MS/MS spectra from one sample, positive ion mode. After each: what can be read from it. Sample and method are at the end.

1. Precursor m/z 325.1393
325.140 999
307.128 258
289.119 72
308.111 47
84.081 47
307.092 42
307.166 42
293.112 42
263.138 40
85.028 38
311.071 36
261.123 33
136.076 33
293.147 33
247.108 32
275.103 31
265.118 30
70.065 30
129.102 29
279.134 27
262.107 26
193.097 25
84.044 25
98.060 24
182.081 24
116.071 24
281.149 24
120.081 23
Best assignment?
Ion C15H21N2O6+, likely [M+H]+ of C15H20N2O6; structure open. Observed at 6.9 min.
Annotated peaks: m/z 70.065 C4H8N+; m/z 84.044 C4H6NO+; m/z 84.081 C5H10N+; m/z 85.028 C4H5O2+; m/z 98.060 C5H8NO+; m/z 116.071 C5H10NO2+; m/z 120.081 C8H10N+; m/z 129.102 C6H13N2O+; m/z 136.076 C8H10NO+; m/z 182.081 C9H12NO3+; m/z 193.097 C10H13N2O2+; m/z 247.108 C13H15N2O3+ (loss of C2H6O3); m/z 261.123 C14H17N2O3+ (loss of CH2O2 + H2O); m/z 262.107 C14H16NO4+ (loss of CH5NO2); m/z 265.118 C13H17N2O4+ (loss of C2H4O2); m/z 275.103 C14H15N2O4+ (loss of CH6O2); m/z 279.134 C14H19N2O4+ (loss of CH2O2); m/z 281.149 C14H21N2O4+ (loss of CO2); m/z 289.119 C15H17N2O4+ (loss of 2 H2O); m/z 307.128 C15H19N2O5+ (loss of H2O); m/z 325.140 precursor

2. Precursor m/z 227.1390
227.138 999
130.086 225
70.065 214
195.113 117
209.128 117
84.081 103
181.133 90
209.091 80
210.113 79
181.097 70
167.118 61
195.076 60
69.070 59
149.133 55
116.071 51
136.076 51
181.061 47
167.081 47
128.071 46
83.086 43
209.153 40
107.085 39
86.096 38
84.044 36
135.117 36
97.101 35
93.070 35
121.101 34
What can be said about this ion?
Ion C11H19N2O3+, likely [M+H]+ of C11H18N2O3; structure open. Observed at 6.9 min.
Annotated peaks: m/z 69.070 C5H9+; m/z 70.065 C4H8N+; m/z 83.086 C6H11+; m/z 84.044 C4H6NO+; m/z 84.081 C5H10N+; m/z 86.096 C5H12N+; m/z 93.070 C7H9+; m/z 97.101 C7H13+; m/z 107.085 C8H11+; m/z 116.071 C5H10NO2+; m/z 121.101 C9H13+; m/z 128.071 C6H10NO2+ (loss of C5H9NO); m/z 130.086 C6H12NO2+ (loss of C5H7NO); m/z 135.117 C10H15+ (loss of CH4N2O3); m/z 136.076 C8H10NO+ (loss of C3H9NO2); m/z 167.081 C8H11N2O2+ (loss of C3H8O); m/z 167.118 C9H15N2O+ (loss of C2H4O2); m/z 181.097 C9H13N2O2+ (loss of C2H6O); m/z 181.133 C10H17N2O+ (loss of CH2O2); m/z 195.113 C10H15N2O2+ (loss of CH4O); m/z 209.128 C11H17N2O2+ (loss of H2O); m/z 210.113 C11H16NO3+ (loss of NH3); m/z 227.138 precursor

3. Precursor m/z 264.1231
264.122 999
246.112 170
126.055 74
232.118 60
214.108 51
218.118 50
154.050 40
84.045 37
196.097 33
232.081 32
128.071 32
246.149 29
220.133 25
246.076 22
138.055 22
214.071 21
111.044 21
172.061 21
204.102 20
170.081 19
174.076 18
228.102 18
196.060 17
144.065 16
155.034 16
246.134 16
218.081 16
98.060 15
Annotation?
The ion is C14H18NO4+. Observed at 6.9 min.
Annotated peaks: m/z 84.045 C4H6NO+; m/z 98.060 C5H8NO+; m/z 111.044 C6H7O2+; m/z 126.055 C6H8NO2+; m/z 128.071 C6H10NO2+; m/z 138.055 C7H8NO2+; m/z 144.065 C6H10NO3+; m/z 154.050 C7H8NO3+; m/z 155.034 C7H7O4+; m/z 170.081 C8H12NO3+ (loss of C6H6O); m/z 172.061 C7H10NO4+ (loss of C7H8); m/z 174.076 C7H12NO4+ (loss of C7H6); m/z 196.060 C9H10NO4+ (loss of C5H8); m/z 196.097 C10H14NO3+ (loss of C4H4O); m/z 204.102 C12H14NO2+ (loss of C2H4O2); m/z 214.108 C10H16NO4+ (loss of C4H2); m/z 218.081 C12H12NO3+ (loss of C2H6O); m/z 218.118 C13H16NO2+ (loss of CH2O2); m/z 220.133 C13H18NO2+ (loss of CO2); m/z 228.102 C14H14NO2+ (loss of 2 H2O); m/z 246.112 C14H16NO3+ (loss of H2O); m/z 264.122 precursor

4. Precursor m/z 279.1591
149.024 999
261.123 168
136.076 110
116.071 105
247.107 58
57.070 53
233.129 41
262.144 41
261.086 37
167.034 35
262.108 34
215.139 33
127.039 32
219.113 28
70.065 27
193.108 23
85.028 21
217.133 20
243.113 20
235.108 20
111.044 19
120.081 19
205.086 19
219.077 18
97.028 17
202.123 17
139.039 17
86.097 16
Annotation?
Ion C16H23O4+, likely [M+H]+ of C16H22O4; structure open. Observed at 6.9 min.
Annotated peaks: m/z 57.070 C4H9+; m/z 149.024 C8H5O3+
Candidates for C16H22O4 [M+H]+, with the chance of each: Dibutyl phthalate, CCCCOC(=O)c1ccccc1C(=O)OCCCC (30%); Octyl hydrogen phthalate, CCCCCCCCOC(=O)c1ccccc1C(=O)O (8%); Diisobutyl phthalate, CC(C)COC(=O)c1ccccc1C(=O)OCC(C)C (7%); Butyl isobutyl phthalate, CCCCOC(=O)c1ccccc1C(=O)OCC(C)C (4%); none of these (51%)

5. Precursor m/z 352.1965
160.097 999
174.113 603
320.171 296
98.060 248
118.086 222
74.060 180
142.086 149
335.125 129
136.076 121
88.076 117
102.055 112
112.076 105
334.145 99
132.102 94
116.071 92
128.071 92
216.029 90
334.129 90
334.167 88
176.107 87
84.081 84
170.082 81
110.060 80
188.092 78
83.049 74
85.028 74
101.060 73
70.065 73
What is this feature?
Ion C15H30NO8+, likely [M+H]+ of C15H29NO8; structure open. Observed at 6.9 min.
Annotated peaks: m/z 70.065 C4H8N+; m/z 74.060 C3H8NO+; m/z 83.049 C5H7O+; m/z 84.081 C5H10N+; m/z 85.028 C4H5O2+; m/z 88.076 C4H10NO+; m/z 98.060 C5H8NO+; m/z 101.060 C5H9O2+; m/z 102.055 C4H8NO2+; m/z 110.060 C6H8NO+; m/z 112.076 C6H10NO+; m/z 116.071 C5H10NO2+; m/z 118.086 C5H12NO2+; m/z 128.071 C6H10NO2+; m/z 132.102 C6H14NO2+; m/z 136.076 C8H10NO+; m/z 142.086 C7H12NO2+; m/z 160.097 C7H14NO3+; m/z 170.082 C8H12NO3+; m/z 174.113 C8H16NO3+; m/z 176.107 C11H14NO+; m/z 188.092 C8H14NO4+; m/z 320.171 C14H26NO7+ (loss of CH4O)

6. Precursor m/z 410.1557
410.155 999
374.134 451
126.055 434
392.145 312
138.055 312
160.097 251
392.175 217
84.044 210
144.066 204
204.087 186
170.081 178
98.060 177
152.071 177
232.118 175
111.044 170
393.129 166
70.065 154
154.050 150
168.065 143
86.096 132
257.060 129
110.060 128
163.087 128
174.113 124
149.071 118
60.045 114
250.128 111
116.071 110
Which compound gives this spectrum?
Best ion formula, uncertain: C18H24N3O8+. Observed at 6.9 min.
Annotated peaks: m/z 60.045 C2H6NO+; m/z 70.065 C4H8N+; m/z 84.044 C4H6NO+; m/z 86.096 C5H12N+; m/z 98.060 C5H8NO+; m/z 110.060 C6H8NO+; m/z 111.044 C6H7O2+; m/z 116.071 C5H10NO2+; m/z 126.055 C6H8NO2+; m/z 138.055 C7H8NO2+; m/z 144.066 C6H10NO3+; m/z 149.071 C8H9N2O+; m/z 152.071 C8H10NO2+; m/z 154.050 C7H8NO3+; m/z 160.097 C7H14NO3+; m/z 163.087 C9H11N2O+; m/z 168.065 C8H10NO3+; m/z 170.081 C8H12NO3+; m/z 174.113 C8H16NO3+; m/z 204.087 C8H14NO5+; m/z 232.118 C10H18NO5+; m/z 250.128 C10H20NO6+; m/z 374.134 C18H20N3O6+ (loss of 2 H2O); m/z 392.145 C18H22N3O7+ (loss of H2O); m/z 393.129 C18H21N2O8+ (loss of NH3); m/z 410.155 precursor

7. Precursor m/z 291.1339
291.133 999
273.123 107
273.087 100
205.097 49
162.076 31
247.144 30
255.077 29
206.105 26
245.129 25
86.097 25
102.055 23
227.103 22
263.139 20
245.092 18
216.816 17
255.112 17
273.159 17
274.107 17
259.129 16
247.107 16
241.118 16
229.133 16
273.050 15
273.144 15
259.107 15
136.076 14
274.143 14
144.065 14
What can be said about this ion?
The ion is C15H19N2O4+. Observed at 7.0 min.
Annotated peaks: m/z 86.097 C5H12N+; m/z 102.055 C4H8NO2+; m/z 136.076 C8H10NO+; m/z 144.065 C6H10NO3+; m/z 162.076 C6H12NO4+; m/z 205.097 C11H13N2O2+ (loss of C4H6O2); m/z 206.105 C11H14N2O2+•; m/z 227.103 C10H15N2O4+ (loss of C5H4); m/z 229.133 C14H17N2O+ (loss of CH2O3); m/z 241.118 C11H17N2O4+ (loss of C4H2); m/z 245.092 C13H13N2O3+ (loss of C2H6O); m/z 245.129 C14H17N2O2+ (loss of CH2O2); m/z 247.107 C13H15N2O3+ (loss of C2H4O); m/z 247.144 C14H19N2O2+ (loss of CO2); m/z 255.112 C15H15N2O2+ (loss of 2 H2O); m/z 259.107 C14H15N2O3+ (loss of CH4O); m/z 263.139 C14H19N2O3+ (loss of CO); m/z 273.123 C15H17N2O3+ (loss of H2O); m/z 274.107 C15H16NO4+ (loss of NH3); m/z 291.133 precursor

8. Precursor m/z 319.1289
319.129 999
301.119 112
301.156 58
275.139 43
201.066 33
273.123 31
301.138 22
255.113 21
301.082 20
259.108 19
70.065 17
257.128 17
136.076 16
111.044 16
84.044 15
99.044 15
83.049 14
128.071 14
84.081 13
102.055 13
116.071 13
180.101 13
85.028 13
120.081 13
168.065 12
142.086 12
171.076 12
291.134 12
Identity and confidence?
The ion is C16H19N2O5+. Observed at 7.0 min.
Annotated peaks: m/z 70.065 C4H8N+; m/z 83.049 C5H7O+; m/z 84.044 C4H6NO+; m/z 84.081 C5H10N+; m/z 85.028 C4H5O2+; m/z 99.044 C5H7O2+; m/z 102.055 C4H8NO2+; m/z 111.044 C6H7O2+; m/z 116.071 C5H10NO2+; m/z 120.081 C8H10N+; m/z 128.071 C6H10NO2+; m/z 136.076 C8H10NO+; m/z 142.086 C7H12NO2+; m/z 168.065 C8H10NO3+; m/z 171.076 C7H11N2O3+; m/z 180.101 C10H14NO2+; m/z 201.066 C11H9N2O2+; m/z 255.113 C15H15N2O2+ (loss of CH2O2 + H2O); m/z 257.128 C15H17N2O2+ (loss of CH2O3); m/z 259.108 C14H15N2O3+ (loss of C2H4O2); m/z 273.123 C15H17N2O3+ (loss of CH2O2); m/z 275.139 C15H19N2O3+ (loss of CO2); m/z 291.134 C15H19N2O4+ (loss of CO); m/z 301.119 C16H17N2O4+ (loss of H2O); m/z 319.129 precursor

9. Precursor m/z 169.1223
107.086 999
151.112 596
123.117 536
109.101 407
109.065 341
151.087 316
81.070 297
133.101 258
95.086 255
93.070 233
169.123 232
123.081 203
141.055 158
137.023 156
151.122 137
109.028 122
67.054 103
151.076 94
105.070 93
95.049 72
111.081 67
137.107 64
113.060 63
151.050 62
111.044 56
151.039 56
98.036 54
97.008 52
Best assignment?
Ion C10H17O2+, likely [M+H]+ of C10H16O2; structure open. Observed at 7.0 min.
Annotated peaks: m/z 67.054 C5H7+; m/z 81.070 C6H9+ (loss of C4H8O2); m/z 93.070 C7H9+ (loss of C3H8O2); m/z 95.049 C6H7O+ (loss of C4H10O); m/z 95.086 C7H11+ (loss of C3H6O2); m/z 105.070 C8H9+ (loss of C2H8O2); m/z 107.086 C8H11+ (loss of C2H6O2); m/z 109.065 C7H9O+ (loss of C3H8O); m/z 109.101 C8H13+ (loss of C2H4O2); m/z 111.044 C6H7O2+ (loss of C4H10); m/z 111.081 C7H11O+ (loss of C3H6O); m/z 113.060 C6H9O2+ (loss of C4H8); m/z 123.081 C8H11O+ (loss of C2H6O); m/z 123.117 C9H15+ (loss of CH2O2); m/z 133.101 C10H13+ (loss of 2 H2O); m/z 151.112 C10H15O+ (loss of H2O); m/z 169.123 precursor

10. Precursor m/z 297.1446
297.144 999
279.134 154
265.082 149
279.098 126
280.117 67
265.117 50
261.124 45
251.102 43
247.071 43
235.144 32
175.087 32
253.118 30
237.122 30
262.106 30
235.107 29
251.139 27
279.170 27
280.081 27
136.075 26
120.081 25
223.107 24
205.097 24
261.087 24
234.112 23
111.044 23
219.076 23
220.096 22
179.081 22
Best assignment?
The ion is C14H21N2O5+. Observed at 7.0 min.
Annotated peaks: m/z 111.044 C6H7O2+; m/z 120.081 C8H10N+; m/z 136.075 C8H10NO+; m/z 175.087 C10H11N2O+; m/z 179.081 C9H11N2O2+; m/z 205.097 C11H13N2O2+ (loss of C3H8O3); m/z 219.076 C11H11N2O3+ (loss of C3H10O2); m/z 220.096 C12H14NO3+ (loss of C2H7NO2); m/z 223.107 C11H15N2O3+ (loss of C3H6O2); m/z 234.112 C13H16NO3+ (loss of CH5NO2); m/z 235.107 C12H15N2O3+ (loss of C2H6O2); m/z 235.144 C13H19N2O2+ (loss of CH2O3); m/z 251.102 C12H15N2O4+ (loss of C2H6O); m/z 251.139 C13H19N2O3+ (loss of CH2O2); m/z 253.118 C12H17N2O4+ (loss of C2H4O); m/z 261.124 C14H17N2O3+ (loss of 2 H2O); m/z 279.134 C14H19N2O4+ (loss of H2O); m/z 297.144 precursor

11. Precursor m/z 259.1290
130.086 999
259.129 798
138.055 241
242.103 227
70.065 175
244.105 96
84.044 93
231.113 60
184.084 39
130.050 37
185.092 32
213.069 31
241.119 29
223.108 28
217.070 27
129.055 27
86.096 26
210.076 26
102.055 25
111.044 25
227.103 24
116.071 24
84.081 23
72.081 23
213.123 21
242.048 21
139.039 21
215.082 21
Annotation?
The ion is C11H19N2O5+. Observed at 7.0 min.
Annotated peaks: m/z 70.065 C4H8N+; m/z 84.044 C4H6NO+; m/z 130.086 C6H12NO2+; m/z 138.055 C7H8NO2+; m/z 242.103 C11H16NO5+ (loss of NH3); m/z 259.129 precursor

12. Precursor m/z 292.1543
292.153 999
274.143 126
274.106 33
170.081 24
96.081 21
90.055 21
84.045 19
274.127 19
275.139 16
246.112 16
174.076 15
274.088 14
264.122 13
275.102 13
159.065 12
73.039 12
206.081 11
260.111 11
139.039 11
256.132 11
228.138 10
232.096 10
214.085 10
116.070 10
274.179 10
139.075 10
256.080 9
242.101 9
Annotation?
The ion is C16H22NO4+. Observed at 7.0 min.
Annotated peaks: m/z 84.045 C4H6NO+; m/z 90.055 C3H8NO2+; m/z 96.081 C6H10N+; m/z 116.070 C5H10NO2+; m/z 139.039 C7H7O3+; m/z 139.075 C8H11O2+; m/z 159.065 C7H11O4+; m/z 170.081 C8H12NO3+; m/z 174.076 C7H12NO4+; m/z 206.081 C11H12NO3+ (loss of C5H10O); m/z 228.138 C15H18NO+ (loss of CH2O2 + H2O); m/z 246.112 C14H16NO3+ (loss of C2H6O); m/z 274.143 C16H20NO3+ (loss of H2O); m/z 292.153 precursor

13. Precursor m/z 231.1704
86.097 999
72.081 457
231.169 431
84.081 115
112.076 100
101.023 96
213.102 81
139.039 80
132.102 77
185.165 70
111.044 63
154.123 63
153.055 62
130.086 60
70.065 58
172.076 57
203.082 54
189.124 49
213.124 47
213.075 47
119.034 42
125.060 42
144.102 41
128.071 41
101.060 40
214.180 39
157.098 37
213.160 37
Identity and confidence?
Ion C11H23N2O3+, likely [M+H]+ of C11H22N2O3; structure open. Likely class: Carboxylic acids and derivatives. Observed at 7.1 min.
Annotated peaks: m/z 70.065 C4H8N+; m/z 72.081 C4H10N+; m/z 84.081 C5H10N+; m/z 86.097 C5H12N+; m/z 101.023 C4H5O3+; m/z 111.044 C6H7O2+; m/z 112.076 C6H10NO+; m/z 125.060 C7H9O2+; m/z 128.071 C6H10NO2+; m/z 130.086 C6H12NO2+; m/z 132.102 C6H14NO2+ (loss of C5H9NO); m/z 144.102 C7H14NO2+ (loss of C4H9NO); m/z 154.123 C9H16NO+ (loss of C2H7NO2); m/z 185.165 C10H21N2O+ (loss of CH2O2); m/z 189.124 C8H17N2O3+ (loss of C3H6); m/z 231.169 precursor
Candidates for C11H22N2O3 [M+H]+, with the chance of each: Leucylvaline, CC(C)CC(N)C(=O)NC(C(=O)O)C(C)C (13%); Valylleucine, CC(C)CC(NC(=O)C(N)C(C)C)C(=O)O (6%); none of these (81%)

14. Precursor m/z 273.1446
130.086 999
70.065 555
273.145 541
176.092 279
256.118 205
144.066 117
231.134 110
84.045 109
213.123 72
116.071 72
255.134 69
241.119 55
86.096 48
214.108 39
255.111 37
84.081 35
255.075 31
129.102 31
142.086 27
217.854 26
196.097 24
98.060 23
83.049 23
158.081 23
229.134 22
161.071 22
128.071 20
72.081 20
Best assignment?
Ion C12H21N2O5+, likely [M+H]+ of C12H20N2O5; structure open. Observed at 7.1 min.
Annotated peaks: m/z 70.065 C4H8N+; m/z 84.045 C4H6NO+; m/z 86.096 C5H12N+; m/z 116.071 C5H10NO2+; m/z 130.086 C6H12NO2+; m/z 144.066 C6H10NO3+; m/z 176.092 C7H14NO4+ (loss of C5H7NO); m/z 213.123 C10H17N2O3+ (loss of C2H4O2); m/z 231.134 C10H19N2O4+ (loss of C2H2O); m/z 241.119 C11H17N2O4+ (loss of CH4O); m/z 255.134 C12H19N2O4+ (loss of H2O); m/z 256.118 C12H18NO5+ (loss of NH3); m/z 273.145 precursor
Candidates for C12H20N2O5 [M+H]+, with the chance of each: COC(=O)C(N)CCC(=O)N1CCCC1C(=O)OC (in silico) (17%); none of these (83%)

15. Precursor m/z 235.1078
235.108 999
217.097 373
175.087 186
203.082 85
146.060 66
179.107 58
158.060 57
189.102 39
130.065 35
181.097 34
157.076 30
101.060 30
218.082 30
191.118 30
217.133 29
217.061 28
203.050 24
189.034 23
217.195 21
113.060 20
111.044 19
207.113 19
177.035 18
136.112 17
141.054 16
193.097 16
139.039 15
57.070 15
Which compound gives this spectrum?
The ion is C12H15N2O3+. Observed at 7.1 min.
Annotated peaks: m/z 57.070 C4H9+; m/z 101.060 C5H9O2+; m/z 111.044 C6H7O2+; m/z 113.060 C6H9O2+; m/z 130.065 C9H8N+; m/z 136.112 C9H14N+ (loss of C3HNO3); m/z 139.039 C7H7O3+ (loss of C5H8N2); m/z 141.054 C7H9O3+ (loss of C5H6N2); m/z 146.060 C9H8NO+ (loss of C3H7NO2); m/z 157.076 C10H9N2+ (loss of C2H6O3); m/z 158.060 C10H8NO+ (loss of C2H7NO2); m/z 175.087 C10H11N2O+ (loss of C2H4O2); m/z 179.107 C11H15O2+ (loss of CN2O); m/z 181.097 C9H13N2O2+ (loss of C3H2O); m/z 189.102 C11H13N2O+ (loss of CH2O2); m/z 191.118 C11H15N2O+ (loss of CO2); m/z 193.097 C10H13N2O2+ (loss of C2H2O); m/z 203.082 C11H11N2O2+ (loss of CH4O); m/z 207.113 C11H15N2O2+ (loss of CO); m/z 217.097 C12H13N2O2+ (loss of H2O); m/z 218.082 C12H12NO3+ (loss of NH3); m/z 235.108 precursor

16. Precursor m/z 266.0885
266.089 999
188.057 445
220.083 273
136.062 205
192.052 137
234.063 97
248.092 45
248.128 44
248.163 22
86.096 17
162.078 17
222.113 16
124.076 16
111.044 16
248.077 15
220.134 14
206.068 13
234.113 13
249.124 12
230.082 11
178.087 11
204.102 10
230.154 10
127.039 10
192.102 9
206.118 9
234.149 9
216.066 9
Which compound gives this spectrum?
Ion C10H12N5O4+, likely [M+H]+ of C10H11N5O4; structure open. Observed at 7.1 min.
Annotated peaks: m/z 136.062 C5H6N5+; m/z 188.057 C8H6N5O+ (loss of C2H6O3); m/z 192.052 C7H6N5O2+ (loss of C3H6O2); m/z 220.083 C9H10N5O2+ (loss of CH2O2); m/z 234.063 C9H8N5O3+ (loss of CH4O); m/z 266.089 precursor
Candidates for C10H11N5O4 [M+H]+, with the chance of each: COC(=O)CC(Nc1ncnc2nc[nH]c12)C(=O)O (in silico) (10%); 2-(7H-purin-6-ylamino)pentanedioic acid, O=C(O)CCC(Nc1ncnc2nc[nH]c12)C(=O)O (4%); none of these (86%)

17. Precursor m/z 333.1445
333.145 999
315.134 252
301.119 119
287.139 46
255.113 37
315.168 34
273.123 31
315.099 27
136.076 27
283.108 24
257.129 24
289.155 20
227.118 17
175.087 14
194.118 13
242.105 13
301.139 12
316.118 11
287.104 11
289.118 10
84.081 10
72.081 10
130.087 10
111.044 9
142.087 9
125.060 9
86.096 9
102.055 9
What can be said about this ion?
Ion C17H21N2O5+, likely [M+H]+ of C17H20N2O5; structure open. Observed at 7.1 min.
Annotated peaks: m/z 84.081 C5H10N+; m/z 136.076 C8H10NO+; m/z 175.087 C10H11N2O+; m/z 194.118 C11H16NO2+; m/z 227.118 C14H15N2O+; m/z 255.113 C15H15N2O2+ (loss of C2H6O3); m/z 257.129 C15H17N2O2+ (loss of C2H4O3); m/z 273.123 C15H17N2O3+ (loss of C2H4O2); m/z 283.108 C16H15N2O3+ (loss of CH6O2); m/z 287.104 C15H15N2O4+ (loss of C2H6O); m/z 287.139 C16H19N2O3+ (loss of CH2O2); m/z 289.118 C15H17N2O4+ (loss of C2H4O); m/z 289.155 C16H21N2O3+ (loss of CO2); m/z 301.119 C16H17N2O4+ (loss of CH4O); m/z 315.134 C17H19N2O4+ (loss of H2O); m/z 316.118 C17H18NO5+ (loss of NH3); m/z 333.145 precursor

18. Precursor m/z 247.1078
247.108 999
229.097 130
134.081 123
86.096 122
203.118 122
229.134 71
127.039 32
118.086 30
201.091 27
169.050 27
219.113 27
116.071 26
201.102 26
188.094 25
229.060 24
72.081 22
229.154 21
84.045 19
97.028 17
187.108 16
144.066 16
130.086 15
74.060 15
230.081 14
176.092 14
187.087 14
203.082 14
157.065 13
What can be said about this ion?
Ion C13H15N2O3+, likely [M+H]+ of C13H14N2O3; structure open. Observed at 7.1 min.
Annotated peaks: m/z 72.081 C4H10N+; m/z 74.060 C3H8NO+; m/z 84.045 C4H6NO+; m/z 97.028 C5H5O2+; m/z 116.071 C5H10NO2+; m/z 127.039 C6H7O3+; m/z 144.066 C6H10NO3+; m/z 157.065 C11H9O+ (loss of C2H6N2O2); m/z 187.087 C11H11N2O+ (loss of C2H4O2); m/z 188.094 C11H12N2O+•; m/z 201.102 C12H13N2O+ (loss of CH2O2); m/z 203.082 C11H11N2O2+ (loss of C2H4O); m/z 203.118 C12H15N2O+ (loss of CO2); m/z 219.113 C12H15N2O2+ (loss of CO); m/z 229.097 C13H13N2O2+ (loss of H2O); m/z 230.081 C13H12NO3+ (loss of NH3); m/z 247.108 precursor

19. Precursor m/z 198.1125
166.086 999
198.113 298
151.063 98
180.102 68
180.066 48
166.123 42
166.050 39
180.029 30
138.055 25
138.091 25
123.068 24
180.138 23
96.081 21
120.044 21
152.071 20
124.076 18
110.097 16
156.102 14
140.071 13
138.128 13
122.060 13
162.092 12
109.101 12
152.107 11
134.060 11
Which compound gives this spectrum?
Ion C10H16NO3+, likely [M+H]+ of C10H15NO3; structure open. Observed at 7.1 min.
Annotated peaks: m/z 166.086 C9H12NO2+ (loss of CH4O); m/z 180.102 C10H14NO2+ (loss of H2O); m/z 198.113 precursor

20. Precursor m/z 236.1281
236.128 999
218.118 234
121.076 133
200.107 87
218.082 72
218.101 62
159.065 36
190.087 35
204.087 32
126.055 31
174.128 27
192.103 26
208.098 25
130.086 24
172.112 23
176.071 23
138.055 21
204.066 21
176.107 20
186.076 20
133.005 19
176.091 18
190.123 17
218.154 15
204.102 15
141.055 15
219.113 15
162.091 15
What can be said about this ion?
The ion is C13H18NO3+. Observed at 7.1 min.
Annotated peaks: m/z 126.055 C6H8NO2+; m/z 130.086 C6H12NO2+; m/z 138.055 C7H8NO2+ (loss of C6H10O); m/z 141.055 C7H9O3+ (loss of C6H9N); m/z 162.091 C10H12NO+ (loss of C3H6O2); m/z 172.112 C12H14N+ (loss of CH2O2 + H2O); m/z 174.128 C12H16N+ (loss of CH2O3); m/z 176.071 C10H10NO2+ (loss of C3H8O); m/z 176.107 C11H14NO+ (loss of C2H4O2); m/z 190.087 C11H12NO2+ (loss of C2H6O); m/z 190.123 C12H16NO+ (loss of CH2O2); m/z 192.103 C11H14NO2+ (loss of C2H4O); m/z 200.107 C13H14NO+ (loss of 2 H2O); m/z 204.102 C12H14NO2+ (loss of CH4O); m/z 208.098 C11H14NO3+ (loss of C2H4); m/z 218.118 C13H16NO2+ (loss of H2O); m/z 236.128 precursor

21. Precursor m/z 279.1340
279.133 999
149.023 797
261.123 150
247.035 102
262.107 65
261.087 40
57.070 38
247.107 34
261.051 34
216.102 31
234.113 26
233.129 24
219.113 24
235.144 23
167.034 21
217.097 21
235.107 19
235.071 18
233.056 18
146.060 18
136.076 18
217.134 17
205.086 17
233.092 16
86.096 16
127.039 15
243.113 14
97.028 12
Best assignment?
The ion is C14H19N2O4+. Observed at 7.2 min.
Annotated peaks: m/z 57.070 C4H9+; m/z 149.023 C8H5O3+; m/z 247.107 C13H15N2O3+ (loss of CH4O); m/z 261.123 C14H17N2O3+ (loss of H2O); m/z 262.107 C14H16NO4+ (loss of NH3); m/z 279.133 precursor

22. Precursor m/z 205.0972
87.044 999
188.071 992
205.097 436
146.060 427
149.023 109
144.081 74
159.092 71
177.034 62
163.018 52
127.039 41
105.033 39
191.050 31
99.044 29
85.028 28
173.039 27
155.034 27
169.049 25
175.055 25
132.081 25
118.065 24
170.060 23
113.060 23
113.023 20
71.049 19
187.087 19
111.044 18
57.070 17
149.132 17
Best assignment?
The ion is C11H13N2O2+. Likely class: Indoles and derivatives. Observed at 7.2 min.
Annotated peaks: m/z 87.044 C4H7O2+; m/z 144.081 C10H10N+ (loss of CH3NO2); m/z 146.060 C9H8NO+ (loss of C2H5NO); m/z 159.092 C10H11N2+ (loss of CH2O2); m/z 188.071 C11H10NO2+ (loss of NH3); m/z 205.097 precursor

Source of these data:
Listed for the study as a whole: Synechococcus, environmental samples
Mass spectrometer: Q Exactive HF
Preparation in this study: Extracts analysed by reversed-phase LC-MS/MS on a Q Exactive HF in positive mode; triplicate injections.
This injection: method: positive mode LC-MS/MS, Q Exactive HF
Project: DOM Interlab-LCMS 2021 - Lab24
